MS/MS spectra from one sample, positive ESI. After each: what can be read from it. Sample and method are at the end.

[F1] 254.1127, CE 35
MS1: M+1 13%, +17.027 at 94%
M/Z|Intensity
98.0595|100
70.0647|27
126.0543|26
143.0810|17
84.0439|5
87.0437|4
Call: Composition C11H16N3O4+; not identified further. Class: Carboxylic acids and derivatives. Estimated probability 1.00. RT 375 s.
Peak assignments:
  143.0810: C6H11N2O2+
  126.0543: C6H8NO2+
  98.0595: C5H8NO+
  87.0437: C4H7O2+
  84.0439: C4H6NO+
  70.0647: C4H8N+

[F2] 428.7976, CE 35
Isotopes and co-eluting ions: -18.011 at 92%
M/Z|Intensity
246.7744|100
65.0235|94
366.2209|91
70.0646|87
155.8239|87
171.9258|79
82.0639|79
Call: Not annotated. RT 377 s.

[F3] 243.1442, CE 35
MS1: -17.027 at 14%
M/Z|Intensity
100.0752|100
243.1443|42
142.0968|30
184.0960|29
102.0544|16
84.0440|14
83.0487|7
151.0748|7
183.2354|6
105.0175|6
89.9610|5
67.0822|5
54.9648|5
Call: Likely formula C10H18N4O3 ([M+H]+, ion C10H19N4O3+). Estimated probability 0.93. RT 378 s.
Candidates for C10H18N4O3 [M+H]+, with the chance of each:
  NC(N)=NCCCCC(=O)NC1CCOC1=O (in silico) (0.13)
  other (0.87)
Peak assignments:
  243.1443: C10H19N4O3+ (precursor)
  184.0960: C9H14NO3+ (loss of CH5N3)
  142.0968: C6H12N3O+
  102.0544: C4H8NO2+
  100.0752: C5H10NO+
  84.0440: C4H6NO+
  83.0487: C5H7O+

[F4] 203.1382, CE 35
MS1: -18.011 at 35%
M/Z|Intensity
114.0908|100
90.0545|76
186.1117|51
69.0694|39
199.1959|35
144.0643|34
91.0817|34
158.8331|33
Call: Composition C9H19N2O3+; not identified further. Class: Carboxylic acids and derivatives. Estimated probability 0.98. RT 378 s.
Peak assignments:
  186.1117: C9H16NO3+ (loss of NH3)
  144.0643: C6H10NO3+ (loss of C3H9N)
  114.0908: C6H12NO+ (loss of C3H7NO2)
  90.0545: C3H8NO2+
  69.0694: C5H9+

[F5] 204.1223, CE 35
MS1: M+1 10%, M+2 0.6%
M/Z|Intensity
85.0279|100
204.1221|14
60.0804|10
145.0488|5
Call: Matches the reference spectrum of Acetylcarnitine. Formula C9H17NO4, ion [M+H]+, structure C(C(CC(=O)[O-])OC(C)=O)[N+](C)(C)C. In shorthand, CAR 2:0. RT 378 s.
Peak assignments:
  204.1221: C9H18NO4+ (precursor)
  145.0488: C6H9O4+ (loss of C3H9N)
  85.0279: C4H5O2+ acylcarnitine marker
  60.0804: C3H10N+ protonated trimethylamine

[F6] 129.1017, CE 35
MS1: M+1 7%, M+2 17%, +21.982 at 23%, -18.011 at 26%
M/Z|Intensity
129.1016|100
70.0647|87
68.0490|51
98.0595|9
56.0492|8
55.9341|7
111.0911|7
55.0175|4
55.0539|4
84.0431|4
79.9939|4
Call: Likely formula C6H12N2O ([M+H]+, ion C6H13N2O+). Estimated probability 0.92. RT 381 s.
Peak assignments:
  129.1016: C6H13N2O+ (precursor)
  111.0911: C6H11N2+ (loss of H2O)
  98.0595: C5H8NO+ (loss of CH5N)
  84.0431: C4H6NO+ (loss of C2H7N)
  70.0647: C4H8N+ (loss of C2H5NO)
  68.0490: C4H6N+ (loss of C2H7NO)
  56.0492: C3H6N+ (loss of C3H7NO)
  55.0539: C4H7+ (loss of C2H6N2O)
  55.0175: C3H3O+ (loss of C3H10N2)

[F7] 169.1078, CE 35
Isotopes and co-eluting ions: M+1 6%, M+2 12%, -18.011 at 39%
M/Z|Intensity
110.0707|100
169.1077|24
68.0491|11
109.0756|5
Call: Likely formula C7H12N4O ([M+H]+, ion C7H13N4O+). Estimated probability 0.96. RT 393 s.
Peak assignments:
  169.1077: C7H13N4O+ (precursor)
  110.0707: C5H8N3+ (loss of C2H5NO)
  109.0756: C6H9N2+ (loss of CH4N2O)
  68.0491: C4H6N+

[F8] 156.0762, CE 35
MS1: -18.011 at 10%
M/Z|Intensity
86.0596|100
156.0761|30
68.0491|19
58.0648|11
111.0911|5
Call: Likely formula C6H9N3O2 ([M+H]+, ion C6H10N3O2+). Estimated probability 0.99. RT 396 s.
Peak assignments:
  156.0761: C6H10N3O2+ (precursor)
  86.0596: C4H8NO+ (loss of C2H2N2O)
  68.0491: C4H6N+ (loss of C2H4N2O2)
  58.0648: C3H8N+ (loss of C3H2N2O2)

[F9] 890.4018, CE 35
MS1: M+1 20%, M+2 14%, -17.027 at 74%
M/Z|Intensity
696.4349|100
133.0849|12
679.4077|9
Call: Unknown. RT 397 s.

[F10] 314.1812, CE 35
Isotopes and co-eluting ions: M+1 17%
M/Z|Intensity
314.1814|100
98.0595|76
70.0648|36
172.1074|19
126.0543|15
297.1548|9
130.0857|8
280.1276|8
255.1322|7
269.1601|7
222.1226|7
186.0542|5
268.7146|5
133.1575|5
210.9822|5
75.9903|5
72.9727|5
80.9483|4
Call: Likely formula C13H23N5O4 ([M+H]+, ion C13H24N5O4+). Estimated probability 0.97. RT 399 s.
Candidates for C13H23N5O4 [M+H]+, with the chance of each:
  COC(=O)C(CCCN=C(N)N)NC(=O)C1CCCN1C=O (in silico) (0.15)
  other (0.85)
Peak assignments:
  314.1814: C13H24N5O4+ (precursor)
  297.1548: C13H21N4O4+ (loss of NH3)
  269.1601: C12H21N4O3+ (loss of CH3NO)
  255.1322: C12H19N2O4+ (loss of CH5N3)
  222.1226: C11H16N3O2+ (loss of C2H8N2O2)
  172.1074: C7H14N3O2+
  130.0857: C6H12NO2+
  126.0543: C6H8NO2+
  98.0595: C5H8NO+
  70.0648: C4H8N+

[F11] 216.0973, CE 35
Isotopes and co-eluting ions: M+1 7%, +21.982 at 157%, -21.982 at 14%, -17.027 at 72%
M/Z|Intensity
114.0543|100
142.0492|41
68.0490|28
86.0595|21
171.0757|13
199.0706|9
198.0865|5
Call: Likely formula C8H13N3O4 ([M+H]+, ion C8H14N3O4+). Estimated probability 0.99. RT 400 s.
Candidates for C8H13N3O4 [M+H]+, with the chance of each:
  NC(=O)CNC(=O)C1CC(O)CN1C=O (in silico) (0.12)
  NC(=O)CNC(=O)CN1CC(O)CC1=O (0.04)
  other (0.84)
Peak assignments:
  199.0706: C8H11N2O4+ (loss of NH3)
  198.0865: C8H12N3O3+ (loss of H2O)
  171.0757: C7H11N2O3+ (loss of CH3NO)
  142.0492: C6H8NO3+ (loss of C2H6N2O)
  114.0543: C5H8NO2+
  86.0595: C4H8NO+
  68.0490: C4H6N+

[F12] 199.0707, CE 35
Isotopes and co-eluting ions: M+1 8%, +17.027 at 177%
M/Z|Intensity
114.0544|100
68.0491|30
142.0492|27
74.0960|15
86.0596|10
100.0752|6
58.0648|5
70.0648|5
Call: Composition C8H11N2O4+; not identified further. Estimated probability 0.98. RT 401 s.
Peak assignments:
  142.0492: C6H8NO3+ (loss of C2H3NO)
  114.0544: C5H8NO2+ (loss of C3H3NO2)
  100.0752: C5H10NO+ (loss of C3HNO3)
  86.0596: C4H8NO+
  70.0648: C4H8N+
  68.0491: C4H6N+
  58.0648: C3H8N+

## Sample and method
Sample origin: Homo sapiens
MS platform: Obitrap ID-X Tribrid
Decomposition stage: Fresh
Clinical group: deceased body donor
Method: HILIC, positive ESI, metabolomics
Time: 2-10 days (fresh, pre-placement)
Material: tibial bone
Data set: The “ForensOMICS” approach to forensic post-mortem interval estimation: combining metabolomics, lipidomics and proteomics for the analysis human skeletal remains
